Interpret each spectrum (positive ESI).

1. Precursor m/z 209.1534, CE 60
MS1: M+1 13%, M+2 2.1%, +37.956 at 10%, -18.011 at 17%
121.1011;100 [C9H13+ (loss of C4H8O2)]
95.0491;87 [C6H7O+]
93.0698;59 [C7H9+]
91.0541;36 [C7H7+]
107.0855;35 [C8H11+]
79.0542;29 [C6H7+]
105.0698;21 [C8H9+]
55.0544;18 [C4H7+]
163.1482;17 [C12H19+ (loss of CH2O2)]
109.0647;14 [C7H9O+]
Composition C13H21O2+; not identified further. Retention time: 3.7 min.

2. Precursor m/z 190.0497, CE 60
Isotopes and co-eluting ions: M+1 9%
162.0547;100 [C9H8NO2+ (loss of CO)]
116.0494;29 [C8H6N+ (loss of C2H2O3)]
190.0497;24 [precursor]
89.0384;18 [C7H5+]
Kynurenic acid, C10H7NO3, [M+H]+, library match (level 2). SMILES O=C(O)c1cc(O)c2ccccc2n1. (Organoheterocyclic compounds / Quinolines and derivatives). Retention time: 3.8 min.

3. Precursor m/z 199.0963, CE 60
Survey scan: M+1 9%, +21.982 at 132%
167.0702;100 [C9H11O3+ (loss of CH4O)]
91.0542;59 [C7H7+]
93.0698;52 [C7H9+]
105.0447;43
121.0647;43 [C8H9O+ (loss of C2H6O3)]
79.0541;39 [C6H7+]
95.0491;39 [C6H7O+]
139.0753;30 [C8H11O2+ (loss of C2H4O2)]
149.0597;14 [C9H9O2+ (loss of CH6O2)]
77.0385;14 [C6H5+]
Ion C10H15O4+, likely [M+H]+ of C10H14O4; structure open. Retention time: 3.8 min.

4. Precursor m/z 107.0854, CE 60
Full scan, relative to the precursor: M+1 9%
91.0542;100 [C7H7+ (loss of CH4)]
107.0854;48 [precursor]
105.0698;28
65.0385;19 [C5H5+ (loss of C3H6)]
79.0541;13 [C6H7+ (loss of C2H4)]
Composition C8H11+; not identified further. Retention time: 3.9 min.

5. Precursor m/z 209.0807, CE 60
91.0541;100 [C7H7+]
55.0543;76 [C4H7+]
106.0412;70 [C7H6O+•]
149.0596;70 [C9H9O2+ (loss of C2H4O2)]
95.0490;69 [C6H7O+]
83.0490;60 [C5H7O+]
167.1429;54
121.0647;54 [C8H9O+ (loss of C3H4O3)]
78.0463;53 [C6H6+•]
79.0541;44 [C6H7+]
Composition C11H13O4+; not identified further. Retention time: 3.9 min.

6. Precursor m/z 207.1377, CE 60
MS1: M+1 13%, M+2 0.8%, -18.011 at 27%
105.0698;100 [C8H9+]
91.0541;86 [C7H7+]
207.1381;71 [precursor]
119.0855;70 [C9H11+ (loss of C4H8O2)]
67.0542;60 [C5H7+]
79.0541;56 [C6H7+]
113.0595;54 [C6H9O2+ (loss of C7H10)]
133.1009;53 [C10H13+ (loss of C3H6O2)]
81.0699;51 [C6H9+]
95.0491;51 [C6H7O+]
Composition C13H19O2+; not identified further. Retention time: 4.1 min.

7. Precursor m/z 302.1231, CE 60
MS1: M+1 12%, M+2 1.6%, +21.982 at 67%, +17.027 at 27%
182.0811;100 [C9H12NO3+]
85.0283;92 [C4H5O2+]
97.0283;59 [C5H5O2+]
206.0812;40 [C11H12NO3+ (loss of C2H8O4)]
67.0541;35 [C5H7+]
136.0756;35 [C8H10NO+]
108.0807;33 [C7H10N+]
140.0705;33 [C7H10NO2+]
152.0705;31 [C8H10NO2+]
164.0705;28 [C9H10NO2+]
Composition C13H20NO7+; not identified further. Retention time: 4.1 min.

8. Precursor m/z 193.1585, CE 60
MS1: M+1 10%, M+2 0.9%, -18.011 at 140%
83.0490;100 [C5H7O+]
175.1482;84 [C13H19+ (loss of H2O)]
119.0855;72 [C9H11+ (loss of C4H10O)]
95.0490;72 [C6H7O+ (loss of C7H14)]
133.1011;69 [C10H13+ (loss of C3H8O)]
105.0698;64 [C8H9+ (loss of C5H12O)]
67.0542;56 [C5H7+]
111.0439;56
91.0542;49 [C7H7+]
95.0855;43 [C7H11+ (loss of C6H10O)]
Ion C13H21O+, likely [M+H]+ of C13H20O; structure open. Retention time: 4.4 min.

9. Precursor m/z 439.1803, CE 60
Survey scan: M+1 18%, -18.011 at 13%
145.0858;100 [C7H13O3+]
71.0490;69 [C4H7O+]
69.0335;54 [C4H5O+]
127.0752;36 [C7H11O2+]
97.0283;24 [C5H5O2+]
87.0440;20 [C4H7O2+]
127.0390;17 [C6H7O3+]
85.0648;17 [C5H9O+]
113.0597;15 [C6H9O2+]
81.0334;15 [C5H5O+]
Tentative composition C18H31O12+. Retention time: 4.4 min.

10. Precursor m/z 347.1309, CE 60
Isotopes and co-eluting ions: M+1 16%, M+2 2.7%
301.1257;100 [C12H22NaO7+ (loss of CH2O2)]
347.1311;43 [precursor]
203.0525;18 [C6H12NaO6+]
185.0783;17 [C7H14NaO4+]
285.1308;7 [C12H22NaO6+ (loss of CH2O3)]
85.0283;4 [C4H5O2+]
185.0429;4
Ion C13H24NaO9+, likely [M+Na]+ of C13H24O9; structure open. Retention time: 4.4 min.
Ranked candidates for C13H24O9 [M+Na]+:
  O=C(O)C(O)CCCCCOC1OC(CO)C(O)C(O)C1O (in silico) 11%
  none of these 89%

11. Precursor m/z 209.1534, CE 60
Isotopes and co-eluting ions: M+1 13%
121.1011;100 [C9H13+ (loss of C4H8O2)]
95.0490;75 [C6H7O+]
93.0698;60 [C7H9+]
107.0854;34 [C8H11+]
91.0542;28 [C7H7+]
55.0543;27 [C4H7+]
79.0541;25 [C6H7+]
83.0490;22 [C5H7O+]
167.1429;21 [C11H19O+ (loss of C2H2O)]
105.0698;20 [C8H9+]
Composition C13H21O2+; not identified further. Retention time: 4.4 min.

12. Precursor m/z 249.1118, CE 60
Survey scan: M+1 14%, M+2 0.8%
249.1119;100 [precursor]
128.0619;59 [C10H8+•]
115.0541;57 [C9H7+]
141.0697;56 [C11H9+]
129.0698;54 [C10H9+]
159.0803;50 [C11H11O+ (loss of C3H6O3)]
144.0569;34 [C10H8O+•]
116.0620;31 [C9H8+•]
187.0752;30 [C12H11O2+ (loss of C2H6O2)]
91.0541;29 [C7H7+]
Composition C14H17O4+; not identified further. Retention time: 4.5 min.

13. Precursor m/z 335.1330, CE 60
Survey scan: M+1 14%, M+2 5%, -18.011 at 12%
145.0858;100 [C7H13O3+]
71.0491;95 [C4H7O+]
127.0753;51 [C7H11O2+]
85.0647;26 [C5H9O+]
69.0335;20 [C4H5O+]
85.0283;20 [C4H5O2+]
131.0704;19 [C6H11O3+]
67.0542;16 [C5H7+]
97.0285;16 [C5H5O2+]
113.0596;15 [C6H9O2+]
Composition C14H23O9+; not identified further. Retention time: 4.6 min.

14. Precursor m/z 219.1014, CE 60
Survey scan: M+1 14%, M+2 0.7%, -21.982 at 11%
189.0908;100 [C12H13O2+ (loss of CH2O)]
174.0674;100 [C11H10O2+•]
129.0697;90 [C10H9+ (loss of C3H6O3)]
219.1014;78 [precursor]
115.0541;71 [C9H7+]
141.0698;65 [C11H9+ (loss of C2H6O3)]
128.0619;62 [C10H8+•]
158.0725;47 [C11H10O+•]
131.0491;43 [C9H7O+ (loss of C4H8O2)]
91.0541;41 [C7H7+]
Composition C13H15O3+; not identified further. Retention time: 4.6 min.

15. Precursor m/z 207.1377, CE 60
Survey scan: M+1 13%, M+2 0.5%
95.0854;100 [C7H11+]
67.0542;61 [C5H7+]
123.0803;34 [C8H11O+ (loss of C5H8O)]
91.0541;34 [C7H7+]
105.0698;31 [C8H9+]
149.0961;30 [C10H13O+ (loss of C3H6O)]
147.0439;29
119.0855;25 [C9H11+ (loss of C4H8O2)]
93.0698;21 [C7H9+]
207.1380;19 [precursor]
Composition C13H19O2+; not identified further. Retention time: 4.7 min.
Ranked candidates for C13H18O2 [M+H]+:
  4-Oxo-b-ionone, CC(=O)C=CC1=C(C)C(=O)CCC1(C)C 8%
  3,5,5-trimethyl-4-[(E)-3-oxobut-1-enyl]cyclohex-2-en-1-one, CC(=O)C=CC1C(C)=CC(=O)CC1(C)C 5%
  none of these 87%

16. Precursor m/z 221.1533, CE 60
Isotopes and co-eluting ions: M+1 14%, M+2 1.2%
139.0753;100 [C8H11O2+ (loss of C6H10)]
153.0909;68 [C9H13O2+ (loss of C5H8)]
221.1535;46 [precursor]
189.1273;44 [C13H17O+ (loss of CH4O)]
105.0698;33 [C8H9+]
119.0855;33 [C9H11+]
147.1168;29 [C11H15+ (loss of C3H6O2)]
91.0542;29 [C7H7+]
109.1011;22 [C8H13+]
145.1011;18 [C11H13+ (loss of C3H8O2)]
Composition C14H21O2+; not identified further. Retention time: 4.7 min.

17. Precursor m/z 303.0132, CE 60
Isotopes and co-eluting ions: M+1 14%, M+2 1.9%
303.0135;100 [precursor]
201.0181;28
89.0384;26
257.0078;26
145.0283;20
173.0231;17
229.0130;16
275.0185;15 [C13H7O7+ (loss of CO)]
117.0333;14
247.0235;13 [C12H7O6+ (loss of C2O2)]
Neutral formula C14H6O8 ([M+H]+); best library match Ellagic acid, SMILES O=c1oc2c(O)c(O)cc3c(=O)oc4c(O)c(O)cc1c4c23. Retention time: 4.7 min.

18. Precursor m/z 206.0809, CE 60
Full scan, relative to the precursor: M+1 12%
130.0650;100 [C9H8N+ indolylmethyl (quinolinium)]
118.0650;90 [C8H8N+ (loss of C3H4O3)]
146.0599;28 [C9H8NO+ (loss of C2H4O2)]
160.0755;27 [C10H10NO+ (loss of CH2O2)]
115.0542;27 [C9H7+ (loss of C2H5NO3)]
188.0705;26 [C11H10NO2+ (loss of H2O)]
170.0599;21 [C11H8NO+ (loss of 2 H2O)]
117.0572;19 [C8H7N+•]
91.0541;19 [C7H7+]
132.0807;17 [C9H10N+ (loss of C2H2O3)]
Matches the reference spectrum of Indolelactic acid. Formula C11H11NO3, ion [M+H]+, structure O=C(O)C(O)Cc1c[nH]c2ccccc12. Retention time: 4.8 min.

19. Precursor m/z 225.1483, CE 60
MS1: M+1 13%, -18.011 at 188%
85.0283;100 [C4H5O2+]
123.1167;54 [C9H15+]
81.0698;28 [C6H9+]
109.1011;9 [C8H13+]
79.0541;9 [C6H7+]
207.1377;9 [C13H19O2+ (loss of H2O)]
91.0542;7 [C7H7+]
121.1010;7 [C9H13+]
67.0542;7 [C5H7+]
149.0961;6 [C10H13O+ (loss of C3H8O2)]
Composition C13H21O3+; not identified further. Retention time: 4.8 min.

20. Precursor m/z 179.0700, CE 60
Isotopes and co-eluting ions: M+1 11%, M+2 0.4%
105.0335;100 [C7H5O+ (loss of C3H6O2)]
105.0443;32
79.0541;27 [C6H7+]
95.0490;26 [C6H7O+ (loss of C4H4O2)]
179.0701;18 [precursor]
57.0336;18 [C3H5O+]
123.0439;15 [C7H7O2+ (loss of C3H4O)]
77.0385;14 [C6H5+]
91.0542;5 [C7H7+ (loss of C3H4O3)]
147.0440;5 [C9H7O2+ (loss of CH4O)]
Composition C10H11O3+; not identified further. Retention time: 4.8 min.
Ranked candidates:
  oxiran-2-ylmethyl benzoate, O=C(OCC1CO1)c1ccccc1 as [M+H]+ 8%
  2,3-dihydroxypropyl benzoate, O=C(OCC(O)CO)c1ccccc1 as [M+H-H2O]+ 5%
  O=C(OCC=CO)c1ccccc1 as [M+H]+ (in silico) 3%
  none of these 84%

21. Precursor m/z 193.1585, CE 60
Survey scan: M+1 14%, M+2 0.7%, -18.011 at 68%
91.0541;100 [C7H7+]
133.1011;32 [C10H13+ (loss of C3H8O)]
119.0854;30 [C9H11+ (loss of C4H10O)]
105.0698;29 [C8H9+ (loss of C5H12O)]
69.0698;28 [C5H9+]
83.0490;27 [C5H7O+]
175.1479;26 [C13H19+ (loss of H2O)]
95.0854;25 [C7H11+ (loss of C6H10O)]
67.0541;23 [C5H7+]
137.0960;21 [C9H13O+ (loss of C4H8)]
Composition C13H21O+; not identified further. Retention time: 4.9 min.

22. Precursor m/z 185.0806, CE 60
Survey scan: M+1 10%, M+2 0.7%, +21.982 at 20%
125.0596;100 [C7H9O2+ (loss of C2H4O2)]
153.0545;97 [C8H9O3+ (loss of CH4O)]
110.0361;62 [C6H6O2+•]
95.0126;47 [C5H3O2+ (loss of C4H10O2)]
154.0623;42 [C8H10O3+•]
139.0389;39 [C7H7O3+ (loss of C2H6O)]
185.0807;39 [precursor]
111.0439;31 [C6H7O2+ (loss of C3H6O2)]
127.0388;18 [C6H7O3+ (loss of C3H6O)]
65.0385;11 [C5H5+]
Ion C9H13O4+, likely [M+H]+ of C9H12O4; structure open. Retention time: 4.9 min.
Ranked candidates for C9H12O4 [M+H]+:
  3,4,5-Trimethoxyphenol, COc1cc(O)cc(OC)c1OC 20%
  2,4,5-trimethoxyphenol, COc1cc(OC)c(OC)cc1O 6%
  2,3,5-trimethoxyphenol, COc1cc(O)c(OC)c(OC)c1 6%
  none of these 68%

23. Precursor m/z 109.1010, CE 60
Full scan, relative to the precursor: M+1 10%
67.0542;100 [C5H7+ (loss of C3H6)]
109.1011;65 [precursor]
81.0698;40 [C6H9+ (loss of C2H4)]
79.0541;19 [C6H7+ (loss of C2H6)]
55.0544;8 [C4H7+ (loss of C4H6)]
81.0334;8
69.0698;7 [C5H9+ (loss of C3H4)]
65.0385;6 [C5H5+ (loss of C3H8)]
94.0412;6
107.0856;4
Composition C8H13+; not identified further. Retention time: 4.9 min.

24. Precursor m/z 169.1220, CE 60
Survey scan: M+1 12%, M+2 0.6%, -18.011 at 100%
81.0698;100 [C6H9+ (loss of C4H8O2)]
67.0542;58 [C5H7+]
109.1011;50 [C8H13+ (loss of C2H4O2)]
85.0647;41 [C5H9O+ (loss of C5H8O)]
79.0541;37 [C6H7+ (loss of C4H10O2)]
123.1167;35 [C9H15+ (loss of CH2O2)]
91.0541;33 [C7H7+ (loss of C3H10O2)]
107.0854;32 [C8H11+ (loss of C2H6O2)]
105.0698;28 [C8H9+ (loss of C2H8O2)]
93.0698;23 [C7H9+ (loss of C3H8O2)]
Composition C10H17O2+; not identified further. Retention time: 5.0 min.

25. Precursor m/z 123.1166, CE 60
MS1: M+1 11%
81.0698;100 [C6H9+ (loss of C3H6)]
123.1167;26 [precursor]
79.0542;23 [C6H7+ (loss of C3H8)]
67.0542;22 [C5H7+ (loss of C4H8)]
95.0854;14 [C7H11+ (loss of C2H4)]
95.0492;5
Composition C9H15+; not identified further. Retention time: 5.0 min.

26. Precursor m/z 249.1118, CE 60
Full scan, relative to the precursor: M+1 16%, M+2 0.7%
249.1120;100 [precursor]
115.0541;62 [C9H7+]
128.0620;61 [C10H8+•]
129.0698;55 [C10H9+]
141.0698;52 [C11H9+]
159.0804;46 [C11H11O+ (loss of C3H6O3)]
144.0569;34 [C10H8O+•]
116.0620;33 [C9H8+•]
187.0753;32 [C12H11O2+ (loss of C2H6O2)]
91.0541;32 [C7H7+]
Composition C14H17O4+; not identified further. Retention time: 5.0 min.

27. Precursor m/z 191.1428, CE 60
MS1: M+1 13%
191.1429;100 [precursor]
107.0854;59 [C8H11+ (loss of C5H8O)]
91.0541;43 [C7H7+]
105.0698;31 [C8H9+ (loss of C5H10O)]
133.1010;26 [C10H13+ (loss of C3H6O)]
79.0541;23 [C6H7+]
69.0334;22 [C4H5O+]
83.0490;18 [C5H7O+]
121.1010;18 [C9H13+ (loss of C4H6O)]
173.1323;18 [C13H17+ (loss of H2O)]
Composition C13H19O+; not identified further. Retention time: 5.1 min.

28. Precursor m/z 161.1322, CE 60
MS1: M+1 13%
119.0855;100 [C9H11+ (loss of C3H6)]
91.0541;26 [C7H7+ (loss of C5H10)]
105.0698;12 [C8H9+ (loss of C4H8)]
161.1323;8 [precursor]
133.1010;8 [C10H13+ (loss of C2H4)]
117.0697;6 [C9H9+ (loss of C3H8)]
103.0541;5 [C8H7+ (loss of C4H10)]
79.0541;4 [C6H7+ (loss of C6H10)]
Composition C12H17+; not identified further. Retention time: 5.1 min.

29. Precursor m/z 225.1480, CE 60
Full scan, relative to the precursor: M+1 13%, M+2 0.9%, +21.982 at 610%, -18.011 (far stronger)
95.0854;100 [C7H11+]
67.0541;56 [C5H7+]
85.0283;44 [C4H5O2+]
81.0698;28 [C6H9+]
123.1167;27 [C9H15+]
123.0804;26 [C8H11O+]
91.0542;23 [C7H7+]
107.0855;23 [C8H11+]
149.0962;20 [C10H13O+ (loss of C3H8O2)]
105.0698;20 [C8H9+]
Ion C13H21O3+, likely [M+H]+ of C13H20O3; structure open. Retention time: 5.1 min.

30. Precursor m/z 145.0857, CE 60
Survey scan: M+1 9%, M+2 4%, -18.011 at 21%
71.0491;100 [C4H7O+ (loss of C3H6O2)]
85.0647;26 [C5H9O+ (loss of C2H4O2)]
127.0753;9 [C7H11O2+ (loss of H2O)]
53.0024;7 [C3HO+ (loss of C4H12O2)]
85.0283;7 [C4H5O2+ (loss of C3H8O)]
113.0596;6 [C6H9O2+ (loss of CH4O)]
67.0541;6 [C5H7+ (loss of C2H6O3)]
69.0334;6 [C4H5O+ (loss of C3H8O2)]
99.0441;5 [C5H7O2+ (loss of C2H6O)]
105.0698;4
Composition C7H13O3+; not identified further. Retention time: 5.1 min.

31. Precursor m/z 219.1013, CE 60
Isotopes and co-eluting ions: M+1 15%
189.0908;100 [C12H13O2+ (loss of CH2O)]
174.0674;97 [C11H10O2+•]
129.0697;83 [C10H9+ (loss of C3H6O3)]
219.1013;82 [precursor]
115.0541;78 [C9H7+]
128.0619;67 [C10H8+•]
141.0697;64 [C11H9+ (loss of C2H6O3)]
131.0854;51 [C10H11+ (loss of C3H4O3)]
158.0725;49 [C11H10O+•]
201.0908;47 [C13H13O2+ (loss of H2O)]
Composition C13H15O3+; not identified further. Retention time: 5.2 min.

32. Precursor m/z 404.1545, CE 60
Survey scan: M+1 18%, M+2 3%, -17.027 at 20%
105.0334;100 [C7H5O+]
179.0700;21 [C10H11O3+]
105.0441;17
147.1167;16 [C11H15+]
95.0490;16 [C6H7O+]
119.0854;13 [C9H11+]
105.0697;13 [C8H9+]
207.1378;10 [C13H19O2+]
85.0283;10 [C4H5O2+]
91.0541;8 [C7H7+]
Ion C17H26NO10+, likely [M+NH4]+ of C17H22O10; structure open. Retention time: 5.2 min.

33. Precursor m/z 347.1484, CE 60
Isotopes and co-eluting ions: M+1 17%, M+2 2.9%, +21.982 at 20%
91.0541;100 [C7H7+]
167.0705;100 [C9H11O3+]
147.0438;88 [C9H7O2+]
175.0752;80 [C11H11O2+]
181.0855;71 [C10H13O3+]
165.0701;65 [C13H9+]
107.0491;64 [C7H7O+]
95.0490;59 [C6H7O+]
128.0619;58 [C10H8+•]
105.0446;49
Ion C19H23O6+, likely [M+H]+ of C19H22O6; structure open. Retention time: 5.3 min.
Ranked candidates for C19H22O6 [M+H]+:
  Cedrusin, COc1cc(C2Oc3c(O)cc(CCCO)cc3C2CO)ccc1O 14%
  COc1cc(C2Oc3cc(CCCO)ccc3OC2CO)ccc1O 10%
  none of these 76%

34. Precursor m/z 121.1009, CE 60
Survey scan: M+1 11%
105.0698;100 [C8H9+ (loss of CH4)]
121.1010;72 [precursor]
79.0541;55 [C6H7+ (loss of C3H6)]
93.0698;44 [C7H9+ (loss of C2H4)]
91.0541;37 [C7H7+ (loss of C2H6)]
105.0447;28
95.0490;26
103.0541;22
77.0384;15 [C6H5+ (loss of C3H8)]
84.9596;15
Composition C9H13+; not identified further. Retention time: 5.4 min.
Ranked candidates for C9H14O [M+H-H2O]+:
  2,4,6-trimethylcyclohexa-2,4-dien-1-ol, CC1=CC(C)C(O)C(C)=C1 3%
  4,6,6-trimethylcyclohexa-2,4-dien-1-ol, CC1=CC(C)(C)C(O)C=C1 3%
  1,4,6-trimethylcyclohexa-2,4-dien-1-ol, CC1=CC(C)C(C)(O)C=C1 3%
  1,2,3,4-tetramethylcyclopenta-2,4-dien-1-ol, CC1=CC(C)(O)C(C)=C1C 3%
  none of these 88%

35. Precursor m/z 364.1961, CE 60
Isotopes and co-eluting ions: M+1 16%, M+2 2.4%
121.1011;100 [C9H13+]
81.0698;45 [C6H9+]
79.0541;30 [C6H7+]
93.0698;26 [C7H9+]
123.1167;24 [C9H15+]
167.1066;21 [C10H15O2+]
105.0698;20 [C8H9+]
95.0854;19 [C7H11+]
139.1117;17 [C9H15O+]
91.0541;11 [C7H7+]
Tentative: [(2S,3R,4S,5S,6R)-3,4,5-trihydroxy-6-(hydroxymethyl)oxan-2-yl] (2E,6E)-8-hydroxy-2,6-dimethylocta-2,6-dienoate (C16H26O8, [M+NH4]+), CC(=CCO)CCC=C(C)C(=O)OC1OC(CO)C(O)C(O)C1O, or a close isomer. Retention time: 5.4 min.

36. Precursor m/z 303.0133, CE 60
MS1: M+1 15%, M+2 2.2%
303.0135;100 [precursor]
89.0384;26
201.0181;25
257.0078;24
145.0283;19
173.0232;17
229.0130;15
117.0333;14
275.0182;13 [C13H7O7+ (loss of CO)]
247.0235;13 [C12H7O6+ (loss of C2O2)]
[M+H]+, C14H6O8, O=c1oc2c(O)c(O)cc3c(=O)oc4c(O)c(O)cc1c4c23, Ellagic acid [level 2] No standard was run, so an isomer is possible. Class: Phenylpropanoids and polyketides > Tannins. Retention time: 5.5 min.

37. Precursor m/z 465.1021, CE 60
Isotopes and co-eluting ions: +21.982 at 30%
303.0497;100 [C15H11O7+]
61.0284;16 [C2H5O2+]
85.0283;16 [C4H5O2+]
153.0181;15 [C7H5O4+]
93.0698;15
121.1011;11
229.0493;11 [C13H9O4+]
137.0229;9 [C7H5O3+]
68.9970;8 [C3HO2+]
97.0284;8 [C5H5O2+]
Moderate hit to Hyperoside, O=c1c(OC2OC(CO)C(O)C(O)C2O)c(-c2ccc(O)c(O)c2)oc2cc(O)cc(O)c12; C21H20O12 as [M+H]+. The formula is firmer than the structure. Ambiguous: Isoquercitroside (O=c1c(OC2OC(C(O)CO)C(O)C2O)c(-c2ccc(O)c(O)c2)oc2cc(O)cc(O)c12) fits too. Belongs to Phenylpropanoids and polyketides > Flavonoids. Retention time: 5.5 min.

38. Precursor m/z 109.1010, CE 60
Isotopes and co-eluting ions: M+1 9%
67.0541;100 [C5H7+ (loss of C3H6)]
109.1011;80 [precursor]
81.0698;39 [C6H9+ (loss of C2H4)]
79.0541;17 [C6H7+ (loss of C2H6)]
55.0543;8 [C4H7+ (loss of C4H6)]
69.0699;8 [C5H9+ (loss of C3H4)]
65.0386;8 [C5H5+ (loss of C3H8)]
81.0335;8
94.0413;7
Composition C8H13+; not identified further. Retention time: 5.6 min.

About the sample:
Source: Quercus ilex
Mass spectrometer: Thermo Q Exactive Orbitrap
Sample: material: leaf; time: day 12; method: positive mode; treatment: control (watered, not inoculated); chromatography: Reversed phase; ACQUITY UPLC BEH C18 (100 x 2.1mm,1.7um)
Title: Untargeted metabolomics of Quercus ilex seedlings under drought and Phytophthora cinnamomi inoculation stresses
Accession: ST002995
